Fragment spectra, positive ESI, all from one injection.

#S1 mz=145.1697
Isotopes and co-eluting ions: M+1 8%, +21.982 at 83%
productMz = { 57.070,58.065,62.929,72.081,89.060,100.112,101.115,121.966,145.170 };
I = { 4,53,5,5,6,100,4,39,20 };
assignment = ["C4H9+","C3H8N+","","C4H10N+","","C6H14N+","","","precursor"]
ID: Ion C8H21N2+, likely [M+H]+ of C8H20N2; structure open. Class: Organonitrogen compounds. It comes off at 95 s.

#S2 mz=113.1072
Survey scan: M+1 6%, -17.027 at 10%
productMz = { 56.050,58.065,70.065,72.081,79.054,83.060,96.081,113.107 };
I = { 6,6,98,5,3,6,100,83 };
assignment = ["C3H6N+","C3H8N+","C4H8N+","C4H10N+","","C4H7N2+","C6H10N+","precursor"]
ID: Ion C6H13N2+, likely [M+H]+ of C6H12N2; structure open. It comes off at 91 s.

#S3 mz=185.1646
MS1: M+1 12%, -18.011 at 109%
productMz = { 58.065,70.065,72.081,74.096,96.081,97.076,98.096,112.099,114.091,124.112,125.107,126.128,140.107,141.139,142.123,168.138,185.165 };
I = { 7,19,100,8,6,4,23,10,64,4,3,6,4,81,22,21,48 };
assignment = ["C3H8N+","C4H8N+","C4H10N+","C4H12N+","C6H10N+","C5H9N2+","C6H12N+","","C6H12NO+","C8H14N+","","C8H16N+","C8H14NO+","C8H17N2+","C8H16NO+","C10H18NO+","precursor"]
ID: Ion formula C10H21N2O+; adduct and structure open. It comes off at 96 s.

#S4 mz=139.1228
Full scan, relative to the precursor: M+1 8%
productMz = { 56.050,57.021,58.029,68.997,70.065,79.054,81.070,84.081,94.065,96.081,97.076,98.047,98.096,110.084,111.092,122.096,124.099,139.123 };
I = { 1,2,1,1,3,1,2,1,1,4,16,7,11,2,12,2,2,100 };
assignment = ["C3H6N+","","","","C4H8N+","C6H7+","C6H9+","C5H10N+","C6H8N+","C6H10N+","C5H9N2+","","C6H12N+","","C6H11N2+","C8H12N+","","precursor"]
ID: Ion formula C8H15N2+; adduct and structure open. It comes off at 83 s.

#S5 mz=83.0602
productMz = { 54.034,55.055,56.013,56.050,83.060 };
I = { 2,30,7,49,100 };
assignment = ["","","","C3H6N+","precursor"]
ID: Ion C4H7N2+, likely [M+H]+ of C4H6N2; structure open. It comes off at 84 s.
Possible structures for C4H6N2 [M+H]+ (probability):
- Fomepizole, Cc1cn[nH]c1, p=19%
- 4-methylimidazole, Cc1cnc[nH]1, p=5%
- N-methylpyrazole, Cn1cccn1, p=4%
- 5-methyl-1H-pyrazole, Cc1ccn[nH]1, p=3%
- 1-Methylimidazole, Cn1ccnc1, p=3%
- other, p=66%

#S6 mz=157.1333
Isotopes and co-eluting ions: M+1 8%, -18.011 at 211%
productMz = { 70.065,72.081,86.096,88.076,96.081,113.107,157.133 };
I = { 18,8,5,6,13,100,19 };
assignment = ["C4H8N+","C4H10N+","C5H12N+","C4H10NO+","C6H10N+","C6H13N2+","precursor"]
ID: Ion C8H17N2O+, likely [M+H]+ of C8H16N2O; structure open. It comes off at 95 s.

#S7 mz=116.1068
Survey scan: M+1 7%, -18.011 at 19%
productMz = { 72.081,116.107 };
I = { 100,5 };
assignment = ["C4H10N+","precursor"]
ID: Ion formula C6H14NO+; adduct and structure open. It comes off at 92 s.

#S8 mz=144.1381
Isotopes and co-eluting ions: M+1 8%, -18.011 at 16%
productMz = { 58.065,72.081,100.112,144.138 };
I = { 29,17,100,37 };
assignment = ["C3H8N+","C4H10N+","C6H14N+","precursor"]
ID: Ion C8H18NO+, likely [M+H]+ of C8H17NO; structure open. It comes off at 89 s.
Possible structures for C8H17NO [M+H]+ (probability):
- 3-(diethylamino)butan-2-one, CCN(CC)C(C)C(C)=O, p=17%
- 2-ethenoxy-N,N-diethylethanamine, C=COCCN(CC)CC, p=3%
- other, p=80%

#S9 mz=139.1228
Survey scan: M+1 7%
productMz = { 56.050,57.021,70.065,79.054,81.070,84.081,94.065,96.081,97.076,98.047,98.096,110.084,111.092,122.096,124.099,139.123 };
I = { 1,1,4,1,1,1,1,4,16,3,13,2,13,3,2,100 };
assignment = ["C3H6N+","","C4H8N+","","C6H9+","C5H10N+","C6H8N+","C6H10N+","C5H9N2+","","C6H12N+","","C6H11N2+","C8H12N+","","precursor"]
ID: Ion formula C8H15N2+; adduct and structure open. It comes off at 90 s.

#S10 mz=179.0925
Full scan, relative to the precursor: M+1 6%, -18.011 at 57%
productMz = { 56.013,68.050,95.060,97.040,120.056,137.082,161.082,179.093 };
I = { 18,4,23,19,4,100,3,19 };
assignment = ["C2H2NO+","","C5H7N2+","C4H5N2O+","","C6H9N4+","","precursor"]
ID: Ion formula C8H11N4O+; adduct and structure open. It comes off at 89 s.

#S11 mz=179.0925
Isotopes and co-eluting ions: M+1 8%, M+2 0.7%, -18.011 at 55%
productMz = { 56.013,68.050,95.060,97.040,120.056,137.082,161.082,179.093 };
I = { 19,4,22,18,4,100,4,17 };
assignment = ["C2H2NO+","","C5H7N2+","C4H5N2O+","","C6H9N4+","","precursor"]
ID: Ion formula C8H11N4O+; adduct and structure open. It comes off at 96 s.

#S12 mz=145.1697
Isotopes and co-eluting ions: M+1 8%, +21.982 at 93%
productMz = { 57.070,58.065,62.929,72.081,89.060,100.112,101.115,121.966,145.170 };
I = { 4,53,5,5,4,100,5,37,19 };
assignment = ["","C3H8N+","","C4H10N+","","C6H14N+","","","precursor"]
ID: Ion C8H21N2+, likely [M+H]+ of C8H20N2; structure open. Class: Organonitrogen compounds. It comes off at 80 s.

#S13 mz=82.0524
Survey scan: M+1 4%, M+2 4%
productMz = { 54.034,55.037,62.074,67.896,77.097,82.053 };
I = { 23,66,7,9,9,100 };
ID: No annotation. It comes off at 90 s.

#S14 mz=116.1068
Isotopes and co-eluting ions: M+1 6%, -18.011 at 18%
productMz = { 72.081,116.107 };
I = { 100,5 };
assignment = ["C4H10N+","precursor"]
ID: Ion formula C6H14NO+; adduct and structure open. It comes off at 86 s.

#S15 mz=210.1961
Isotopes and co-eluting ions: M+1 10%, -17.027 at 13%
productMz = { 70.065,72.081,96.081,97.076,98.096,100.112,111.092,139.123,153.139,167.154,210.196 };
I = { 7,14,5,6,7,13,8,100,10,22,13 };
assignment = ["C4H8N+","C4H10N+","C6H10N+","C5H9N2+","C6H12N+","C6H14N+","C6H11N2+","C8H15N2+","C9H17N2+","C10H19N2+","precursor"]
ID: Ion formula C12H24N3+; adduct and structure open. It comes off at 84 s.

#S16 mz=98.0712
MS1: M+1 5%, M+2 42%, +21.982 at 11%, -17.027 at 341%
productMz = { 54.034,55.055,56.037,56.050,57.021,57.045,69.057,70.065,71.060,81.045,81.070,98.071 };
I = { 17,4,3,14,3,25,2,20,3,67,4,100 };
assignment = ["C3H4N+","","","C3H6N+","","C2H5N2+","","","C3H7N2+","C4H5N2+","","precursor"]
ID: Ion formula C4H8N3+; adduct and structure open. It comes off at 95 s.

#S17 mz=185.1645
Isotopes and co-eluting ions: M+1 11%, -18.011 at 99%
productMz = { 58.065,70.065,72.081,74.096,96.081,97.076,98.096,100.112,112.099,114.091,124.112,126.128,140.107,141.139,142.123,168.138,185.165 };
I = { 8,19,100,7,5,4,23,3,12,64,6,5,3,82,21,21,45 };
assignment = ["C3H8N+","C4H8N+","C4H10N+","C4H12N+","C6H10N+","C5H9N2+","C6H12N+","","","C6H12NO+","C8H14N+","C8H16N+","","C8H17N2+","C8H16NO+","C10H18NO+","precursor"]
ID: Ion formula C10H21N2O+; adduct and structure open. It comes off at 81 s.

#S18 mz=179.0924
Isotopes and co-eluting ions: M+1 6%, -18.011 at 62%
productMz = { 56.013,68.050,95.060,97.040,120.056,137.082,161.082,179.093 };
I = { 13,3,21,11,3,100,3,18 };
assignment = ["C2H2NO+","","C5H7N2+","C4H5N2O+","","C6H9N4+","","precursor"]
ID: Ion formula C8H11N4O+; adduct and structure open. It comes off at 80 s.

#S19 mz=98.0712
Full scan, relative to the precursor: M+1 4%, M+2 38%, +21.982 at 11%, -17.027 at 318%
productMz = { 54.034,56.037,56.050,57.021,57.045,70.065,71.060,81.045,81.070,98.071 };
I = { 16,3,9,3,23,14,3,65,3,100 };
assignment = ["C3H4N+","","C3H6N+","","C2H5N2+","","C3H7N2+","C4H5N2+","","precursor"]
ID: Ion formula C4H8N3+; adduct and structure open. It comes off at 88 s.

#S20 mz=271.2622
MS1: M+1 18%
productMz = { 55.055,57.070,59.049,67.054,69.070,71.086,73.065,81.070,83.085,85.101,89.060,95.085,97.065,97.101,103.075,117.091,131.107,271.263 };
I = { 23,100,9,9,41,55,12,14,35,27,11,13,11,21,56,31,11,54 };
assignment = ["C4H7+","C4H9+","C3H7O+","C5H7+","C5H9+","C5H11+","C4H9O+","C6H9+","C6H11+","C6H13+","","C7H11+","C6H9O+","C7H13+","C5H11O2+","C6H13O2+","C7H15O2+","precursor"]
ID: Ion C17H35O2+, likely [M+H]+ of C17H34O2; structure open. Class: Fatty Acyls. It comes off at 79 s.
Possible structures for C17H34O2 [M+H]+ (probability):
- Methyl hexadecanoate, CCCCCCCCCCCCCCCC(=O)OC, p=19%
- other, p=81%

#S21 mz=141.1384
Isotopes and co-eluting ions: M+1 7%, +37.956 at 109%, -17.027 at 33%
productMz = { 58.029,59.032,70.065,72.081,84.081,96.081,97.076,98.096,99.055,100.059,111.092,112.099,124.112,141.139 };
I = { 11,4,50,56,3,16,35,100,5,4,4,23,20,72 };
assignment = ["","","C4H8N+","C4H10N+","","C6H10N+","C5H9N2+","C6H12N+","","","","","C8H14N+","precursor"]
ID: Ion formula C8H17N2+; adduct and structure open. It comes off at 77 s.

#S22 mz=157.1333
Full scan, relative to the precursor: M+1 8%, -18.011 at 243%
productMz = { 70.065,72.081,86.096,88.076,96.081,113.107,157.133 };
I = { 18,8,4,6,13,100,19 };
assignment = ["C4H8N+","C4H10N+","C5H12N+","C4H10NO+","C6H10N+","C6H13N2+","precursor"]
ID: Ion C8H17N2O+, likely [M+H]+ of C8H16N2O; structure open. It comes off at 86 s.

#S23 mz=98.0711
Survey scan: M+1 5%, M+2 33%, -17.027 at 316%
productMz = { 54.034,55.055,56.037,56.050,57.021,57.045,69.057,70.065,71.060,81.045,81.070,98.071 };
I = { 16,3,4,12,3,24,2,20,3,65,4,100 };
assignment = ["C3H4N+","","","C3H6N+","","C2H5N2+","","","C3H7N2+","C4H5N2+","","precursor"]
ID: Ion formula C4H8N3+; adduct and structure open. It comes off at 81 s.

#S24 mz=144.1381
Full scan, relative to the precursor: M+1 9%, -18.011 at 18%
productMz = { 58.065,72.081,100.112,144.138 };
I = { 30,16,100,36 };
assignment = ["C3H8N+","C4H10N+","C6H14N+","precursor"]
ID: Ion C8H18NO+, likely [M+H]+ of C8H17NO; structure open. It comes off at 80 s.
Possible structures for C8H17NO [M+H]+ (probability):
- 3-(diethylamino)butan-2-one, CCN(CC)C(C)C(C)=O, p=17%
- 2-ethenoxy-N,N-diethylethanamine, C=COCCN(CC)CC, p=3%
- other, p=80%

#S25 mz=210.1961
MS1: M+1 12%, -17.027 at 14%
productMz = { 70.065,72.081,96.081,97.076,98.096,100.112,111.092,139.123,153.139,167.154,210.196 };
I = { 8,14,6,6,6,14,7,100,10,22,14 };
assignment = ["C4H8N+","C4H10N+","C6H10N+","C5H9N2+","C6H12N+","C6H14N+","C6H11N2+","C8H15N2+","C9H17N2+","C10H19N2+","precursor"]
ID: Ion formula C12H24N3+; adduct and structure open. It comes off at 91 s.

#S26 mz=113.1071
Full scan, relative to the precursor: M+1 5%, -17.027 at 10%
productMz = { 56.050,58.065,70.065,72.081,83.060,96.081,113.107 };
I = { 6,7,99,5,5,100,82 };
assignment = ["C3H6N+","C3H8N+","C4H8N+","C4H10N+","C4H7N2+","C6H10N+","precursor"]
ID: Ion formula C6H13N2+; adduct and structure open. It comes off at 84 s.

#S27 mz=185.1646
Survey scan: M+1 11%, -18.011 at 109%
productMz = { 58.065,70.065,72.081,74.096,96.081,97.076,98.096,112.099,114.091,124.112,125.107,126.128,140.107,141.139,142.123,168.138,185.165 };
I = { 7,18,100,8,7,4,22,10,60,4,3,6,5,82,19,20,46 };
assignment = ["C3H8N+","C4H8N+","C4H10N+","C4H12N+","C6H10N+","C5H9N2+","C6H12N+","","C6H12NO+","C8H14N+","","C8H16N+","C8H14NO+","C8H17N2+","C8H16NO+","C10H18NO+","precursor"]
ID: Ion formula C10H21N2O+; adduct and structure open. It comes off at 88 s.

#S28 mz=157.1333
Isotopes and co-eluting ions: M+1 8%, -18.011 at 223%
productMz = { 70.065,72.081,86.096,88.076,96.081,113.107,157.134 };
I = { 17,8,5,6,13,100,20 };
assignment = ["C4H8N+","C4H10N+","C5H12N+","C4H10NO+","C6H10N+","C6H13N2+","precursor"]
ID: Ion C8H17N2O+, likely [M+H]+ of C8H16N2O; structure open. It comes off at 79 s.

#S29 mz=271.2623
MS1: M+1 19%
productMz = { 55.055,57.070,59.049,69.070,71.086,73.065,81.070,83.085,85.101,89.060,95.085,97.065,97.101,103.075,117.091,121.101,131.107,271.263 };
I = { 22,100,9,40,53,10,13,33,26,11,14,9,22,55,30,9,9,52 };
assignment = ["C4H7+","C4H9+","C3H7O+","C5H9+","C5H11+","C4H9O+","C6H9+","C6H11+","C6H13+","","C7H11+","C6H9O+","C7H13+","C5H11O2+","C6H13O2+","C9H13+","C7H15O2+","precursor"]
ID: Ion C17H35O2+, likely [M+H]+ of C17H34O2; structure open. Class: Fatty Acyls. It comes off at 92 s.
Possible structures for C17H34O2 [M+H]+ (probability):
- Methyl hexadecanoate, CCCCCCCCCCCCCCCC(=O)OC, p=19%
- other, p=81%

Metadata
Organism or sample type: Mus musculus
Acquired on: Thermo Exactive Plus Orbitrap
Material: bone marrow-derived macrophages
Time: 9 h
Treatment: medium control (no LPS, complete medium)
Genotype: wild type
Method: HILIC, positive mode
Run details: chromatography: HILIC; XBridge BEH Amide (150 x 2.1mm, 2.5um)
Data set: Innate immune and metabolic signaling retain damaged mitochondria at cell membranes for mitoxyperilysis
